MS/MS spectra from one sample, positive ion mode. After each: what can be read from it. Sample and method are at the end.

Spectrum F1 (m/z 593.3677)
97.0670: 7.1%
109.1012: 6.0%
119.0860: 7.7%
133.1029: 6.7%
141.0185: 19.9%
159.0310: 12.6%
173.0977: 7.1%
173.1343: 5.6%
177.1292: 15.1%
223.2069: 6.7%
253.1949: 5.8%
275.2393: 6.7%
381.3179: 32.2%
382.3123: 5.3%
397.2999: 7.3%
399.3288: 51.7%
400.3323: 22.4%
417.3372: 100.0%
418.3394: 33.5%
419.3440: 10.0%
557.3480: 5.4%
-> C33H53O9+; most likely C33H52O9 as [M+H]+. No structure assigned. Class: Steroids and steroid derivatives. (p = 0.95). Retention time: 5.7 min.
Peak assignments: 97.0670 = C6H9O+ | 109.1012 = C8H13+ | 119.0860 = C9H11+ | 133.1029 = C10H13+ | 141.0185 = C6H5O4+ | 159.0310 = C6H7O5+ | 173.0977 = C12H13O+ | 173.1343 = C13H17+ | 177.1292 = C12H17O+ | 223.2069 = C15H27O+ | 253.1949 = C19H25+ | 275.2393 = C19H31O+ | 381.3179 = C27H41O+ | 397.2999 = C23H41O5+ | 399.3288 = C27H43O2+ | 417.3372 = C27H45O3+ | 557.3480 = C33H49O7+ (loss of 2 H2O)

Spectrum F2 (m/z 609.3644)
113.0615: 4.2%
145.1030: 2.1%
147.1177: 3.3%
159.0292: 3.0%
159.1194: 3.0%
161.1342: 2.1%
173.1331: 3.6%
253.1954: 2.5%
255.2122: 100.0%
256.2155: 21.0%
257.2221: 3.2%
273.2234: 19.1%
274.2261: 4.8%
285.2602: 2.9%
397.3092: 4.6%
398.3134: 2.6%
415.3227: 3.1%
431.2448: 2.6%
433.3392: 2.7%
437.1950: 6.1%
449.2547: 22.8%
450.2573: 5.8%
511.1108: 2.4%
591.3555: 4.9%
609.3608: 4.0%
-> C33H53O10+; most likely C33H52O10 as [M+H]+. No structure assigned. Class: Steroids and steroid derivatives. (p = 0.97). Retention time: 5.8 min.
Peak assignments: 113.0615 = C6H9O2+ | 255.2122 = C19H27+ | 273.2234 = C19H29O+ | 449.2547 = C25H37O7+ | 591.3555 = C33H51O9+ (loss of H2O) | 609.3608 = C33H53O10+ (precursor)

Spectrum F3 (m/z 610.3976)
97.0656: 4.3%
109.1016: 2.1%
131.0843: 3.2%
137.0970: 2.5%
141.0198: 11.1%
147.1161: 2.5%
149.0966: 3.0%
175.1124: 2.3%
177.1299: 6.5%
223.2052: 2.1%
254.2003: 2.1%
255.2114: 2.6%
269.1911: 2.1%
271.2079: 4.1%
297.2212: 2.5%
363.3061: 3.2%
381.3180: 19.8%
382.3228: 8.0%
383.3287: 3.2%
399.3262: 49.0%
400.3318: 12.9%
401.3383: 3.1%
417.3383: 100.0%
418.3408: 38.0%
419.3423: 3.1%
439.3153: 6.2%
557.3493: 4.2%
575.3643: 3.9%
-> C33H56NO9+; most likely C33H52O9 as [M+NH4]+. No structure assigned. Class: Steroids and steroid derivatives. (p = 0.94). Retention time: 5.7 min.
Peak assignments: 97.0656 = C6H9O+ | 141.0198 = C6H5O4+ | 177.1299 = C12H17O+ | 271.2079 = C19H27O+ | 381.3180 = C27H41O+ | 399.3262 = C27H43O2+ | 417.3383 = C27H45O3+ | 557.3493 = C33H49O7+ (loss of 2 H2O + NH3)

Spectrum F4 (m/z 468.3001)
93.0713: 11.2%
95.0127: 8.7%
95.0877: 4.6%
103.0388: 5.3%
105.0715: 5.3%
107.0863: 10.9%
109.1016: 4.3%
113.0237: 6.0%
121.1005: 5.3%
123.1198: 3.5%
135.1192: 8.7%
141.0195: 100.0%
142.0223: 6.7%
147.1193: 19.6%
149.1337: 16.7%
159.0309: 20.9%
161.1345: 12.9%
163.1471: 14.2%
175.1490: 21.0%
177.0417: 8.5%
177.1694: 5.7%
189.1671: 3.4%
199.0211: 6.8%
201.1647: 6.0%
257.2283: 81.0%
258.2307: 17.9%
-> C25H42NO7+; most likely C25H38O7 as [M+NH4]+. No structure assigned. (p = 0.92). Retention time: 6.1 min.
Peak assignments: 93.0713 = C7H9+ | 95.0127 = C5H3O2+ | 103.0388 = C4H7O3+ | 105.0715 = C8H9+ | 107.0863 = C8H11+ | 109.1016 = C8H13+ | 113.0237 = C5H5O3+ | 135.1192 = C10H15+ | 141.0195 = C6H5O4+ | 147.1193 = C11H15+ | 149.1337 = C11H17+ | 159.0309 = C6H7O5+ | 161.1345 = C12H17+ | 175.1490 = C13H19+ | 177.0417 = C6H9O6+ | 201.1647 = C15H21+ | 257.2283 = C19H29+
Chance of each structure for C25H38O7 [M+NH4]+: CC12C=CCC1C1CCC3CC(OC4OC(C(=O)O)C(O)C(O)C4O)CCC3(C)C1CC2, p=25% | none of these, p=75%

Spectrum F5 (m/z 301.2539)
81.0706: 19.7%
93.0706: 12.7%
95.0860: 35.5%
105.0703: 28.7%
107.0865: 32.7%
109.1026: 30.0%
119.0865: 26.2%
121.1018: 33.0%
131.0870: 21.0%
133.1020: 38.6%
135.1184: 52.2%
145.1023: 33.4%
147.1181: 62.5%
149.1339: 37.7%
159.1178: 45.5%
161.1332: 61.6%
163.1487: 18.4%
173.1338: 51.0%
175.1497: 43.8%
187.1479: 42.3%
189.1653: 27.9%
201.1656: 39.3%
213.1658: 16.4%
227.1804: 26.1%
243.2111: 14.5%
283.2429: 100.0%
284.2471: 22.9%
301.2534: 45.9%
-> Level 3: related to the [M+H-H2O]+ ion of pregnenolone, CC(=O)C1CCC2C3CC=C4CC(O)CCC4(C)C3CCC12C, with +H2 (+2.0157 Da). 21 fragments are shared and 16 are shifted. That gives C21H33O+. Suggests two more hydrogens (a reduced form). The link is tentative. Retention time: 5.2 min.
Peak assignments: 81.0706 = C6H9+ | 93.0706 = C7H9+ | 95.0860 = C7H11+ | 105.0703 = C8H9+ | 107.0865 = C8H11+ | 109.1026 = C8H13+ | 119.0865 = C9H11+ | 121.1018 = C9H13+ | 131.0870 = C10H11+ | 133.1020 = C10H13+ | 135.1184 = C10H15+ | 145.1023 = C11H13+ | 147.1181 = C11H15+ | 149.1339 = C11H17+ | 159.1178 = C12H15+ | 161.1332 = C12H17+ | 163.1487 = C12H19+ | 173.1338 = C13H17+ | 175.1497 = C13H19+ | 187.1479 = C14H19+ | 189.1653 = C14H21+ | 201.1656 = C15H21+ | 213.1658 = C16H21+ (loss of C5H12O) | 227.1804 = C17H23+ (loss of C4H10O) | 243.2111 = C18H27+ (loss of C3H6O) | 283.2429 = C21H31+ (loss of H2O) | 301.2534 = C21H33O+ (precursor)

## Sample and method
Source: Homo sapiens
MS platform: maXis
Preparation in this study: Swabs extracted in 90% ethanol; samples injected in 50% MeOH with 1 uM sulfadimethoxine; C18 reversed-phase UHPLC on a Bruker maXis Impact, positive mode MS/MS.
Clinical group: pregnant
Treatment: after probiotic supplement
Material: urine
Method: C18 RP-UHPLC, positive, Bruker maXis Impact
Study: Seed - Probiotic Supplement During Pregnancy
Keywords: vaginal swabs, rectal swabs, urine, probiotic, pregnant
